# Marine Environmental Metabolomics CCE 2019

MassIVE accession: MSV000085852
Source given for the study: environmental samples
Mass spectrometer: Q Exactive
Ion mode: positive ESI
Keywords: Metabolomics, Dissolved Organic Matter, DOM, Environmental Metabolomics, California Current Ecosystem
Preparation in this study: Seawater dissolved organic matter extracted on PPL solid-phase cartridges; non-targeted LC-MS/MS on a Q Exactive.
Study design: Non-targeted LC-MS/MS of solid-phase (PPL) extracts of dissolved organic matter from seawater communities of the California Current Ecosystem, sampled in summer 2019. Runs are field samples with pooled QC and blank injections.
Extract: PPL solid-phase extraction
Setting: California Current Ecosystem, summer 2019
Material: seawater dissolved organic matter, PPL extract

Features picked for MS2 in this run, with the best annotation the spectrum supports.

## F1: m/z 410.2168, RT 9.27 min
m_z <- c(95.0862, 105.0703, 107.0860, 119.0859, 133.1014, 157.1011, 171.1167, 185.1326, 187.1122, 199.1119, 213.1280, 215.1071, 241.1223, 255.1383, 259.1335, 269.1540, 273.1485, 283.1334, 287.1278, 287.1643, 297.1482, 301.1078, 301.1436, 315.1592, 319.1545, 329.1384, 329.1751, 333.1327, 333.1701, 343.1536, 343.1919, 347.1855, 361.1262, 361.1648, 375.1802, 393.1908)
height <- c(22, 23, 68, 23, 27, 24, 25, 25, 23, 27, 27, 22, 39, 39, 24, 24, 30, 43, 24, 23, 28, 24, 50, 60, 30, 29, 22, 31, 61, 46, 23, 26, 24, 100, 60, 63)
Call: Likely formula C21H28O7 ([M+NH4]+, ion C21H32NO7+).
Assigned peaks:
- 95.0862: C7H11+
- 105.0703: C8H9+
- 107.0860: C8H11+
- 119.0859: C9H11+
- 133.1014: C10H13+
- 157.1011: C12H13+
- 171.1167: C13H15+
- 185.1326: C14H17+
- 187.1122: C13H15O+
- 199.1119: C14H15O+
- 213.1280: C15H17O+ (loss of C6H15NO6)
- 215.1071: C14H15O2+ (loss of C7H17NO5)
- 259.1335: C16H19O3+ (loss of C5H13NO4)
- 269.1540: C18H21O2+ (loss of C3H11NO5)
- 273.1485: C17H21O3+ (loss of C4H11NO4)
- 283.1334: C18H19O3+ (loss of C3H13NO4)
- 287.1643: C18H23O3+ (loss of C3H9NO4)
- 301.1436: C18H21O4+ (loss of C3H11NO3)
- 315.1592: C19H23O4+ (loss of C2H9NO3)
- 319.1545: C18H23O5+ (loss of C3H9NO2)
- 329.1384: C19H21O5+ (loss of C2H11NO2)
- 329.1751: C20H25O4+ (loss of CH7NO3)
- 333.1701: C19H25O5+ (loss of C2H7NO2)
- 347.1855: C20H27O5+ (loss of CH5NO2)
- 361.1648: C20H25O6+ (loss of CH7NO)
- 375.1802: C21H27O6+ (loss of H2O + NH3)
- 393.1908: C21H29O7+ (loss of NH3)

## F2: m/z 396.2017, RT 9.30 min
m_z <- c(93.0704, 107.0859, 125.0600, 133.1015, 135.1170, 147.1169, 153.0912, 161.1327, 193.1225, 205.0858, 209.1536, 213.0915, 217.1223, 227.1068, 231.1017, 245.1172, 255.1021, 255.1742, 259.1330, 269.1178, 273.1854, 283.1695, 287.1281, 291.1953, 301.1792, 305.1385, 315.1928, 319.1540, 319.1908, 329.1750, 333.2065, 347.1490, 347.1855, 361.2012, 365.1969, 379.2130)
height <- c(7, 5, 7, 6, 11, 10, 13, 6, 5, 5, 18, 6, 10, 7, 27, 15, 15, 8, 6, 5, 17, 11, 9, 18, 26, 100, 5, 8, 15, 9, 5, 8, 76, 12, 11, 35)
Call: Likely formula C20H26O7 ([M+NH4]+, ion C20H30NO7+).
Assigned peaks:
- 93.0704: C7H9+
- 107.0859: C8H11+
- 125.0600: C7H9O2+
- 133.1015: C10H13+
- 135.1170: C10H15+
- 147.1169: C11H15+
- 153.0912: C9H13O2+
- 161.1327: C12H17+
- 193.1225: C12H17O2+
- 205.0858: C12H13O3+ (loss of C8H17NO4)
- 209.1536: C13H21O2+ (loss of C7H9NO5)
- 213.0915: C14H13O2+ (loss of C6H17NO5)
- 217.1223: C14H17O2+ (loss of C6H13NO5)
- 231.1017: C14H15O3+ (loss of C6H15NO4)
- 245.1172: C15H17O3+ (loss of C5H13NO4)
- 259.1330: C16H19O3+ (loss of C4H11NO4)
- 269.1178: C17H17O3+ (loss of C3H13NO4)
- 273.1854: C18H25O2+ (loss of C2H5NO5)
- 283.1695: C19H23O2+ (loss of CH7NO5)
- 287.1281: C17H19O4+ (loss of C3H11NO3)
- 305.1385: C17H21O5+ (loss of C3H9NO2)
- 319.1540: C18H23O5+ (loss of C2H7NO2)
- 319.1908: C19H27O4+ (loss of CH3NO3)
- 347.1490: C19H23O6+ (loss of CH7NO)
Chance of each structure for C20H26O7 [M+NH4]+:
- COC(=O)CC1OC(=O)C=C2C3(C)CCCC(C)(C(C)=O)C3C(O)C3OC213 (0.12)
- something else (0.88)

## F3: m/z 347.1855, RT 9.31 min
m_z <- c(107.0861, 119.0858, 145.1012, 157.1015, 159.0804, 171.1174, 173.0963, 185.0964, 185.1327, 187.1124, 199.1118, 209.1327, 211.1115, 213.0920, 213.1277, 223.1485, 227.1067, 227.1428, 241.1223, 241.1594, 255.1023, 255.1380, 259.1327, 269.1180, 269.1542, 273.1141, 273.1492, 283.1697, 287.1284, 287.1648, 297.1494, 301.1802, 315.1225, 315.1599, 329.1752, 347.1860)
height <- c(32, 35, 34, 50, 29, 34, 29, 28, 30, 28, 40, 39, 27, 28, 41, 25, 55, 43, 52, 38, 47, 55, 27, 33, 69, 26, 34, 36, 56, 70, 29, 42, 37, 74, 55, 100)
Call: Ion formula C20H27O5+; adduct and structure open.
Assigned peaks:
- 107.0861: C8H11+
- 119.0858: C9H11+
- 145.1012: C11H13+
- 157.1015: C12H13+ (loss of C8H14O5)
- 159.0804: C11H11O+ (loss of C9H16O4)
- 171.1174: C13H15+ (loss of C7H12O5)
- 173.0963: C12H13O+ (loss of C8H14O4)
- 185.0964: C13H13O+ (loss of C7H14O4)
- 185.1327: C14H17+ (loss of C6H10O5)
- 187.1124: C13H15O+ (loss of C7H12O4)
- 199.1118: C14H15O+ (loss of C6H12O4)
- 209.1327: C16H17+ (loss of C4H10O5)
- 213.0920: C14H13O2+ (loss of C6H14O3)
- 213.1277: C15H17O+ (loss of C5H10O4)
- 223.1485: C17H19+ (loss of C3H8O5)
- 227.1067: C15H15O2+ (loss of C5H12O3)
- 241.1223: C16H17O2+ (loss of C4H10O3)
- 241.1594: C17H21O+ (loss of C3H6O4)
- 255.1380: C17H19O2+ (loss of C3H8O3)
- 269.1180: C17H17O3+ (loss of C3H10O2)
- 269.1542: C18H21O2+ (loss of C2H6O3)
- 273.1141: C16H17O4+ (loss of C4H10O)
- 273.1492: C17H21O3+ (loss of C3H6O2)
- 283.1697: C19H23O2+ (loss of CH2O2 + H2O)
- 287.1284: C17H19O4+ (loss of C3H8O)
- 287.1648: C18H23O3+ (loss of C2H4O2)
- 297.1494: C19H21O3+ (loss of CH6O2)
- 301.1802: C19H25O3+ (loss of CH2O2)
- 315.1599: C19H23O4+ (loss of CH4O)
- 329.1752: C20H25O4+ (loss of H2O)
- 347.1860: C20H27O5+ (precursor)
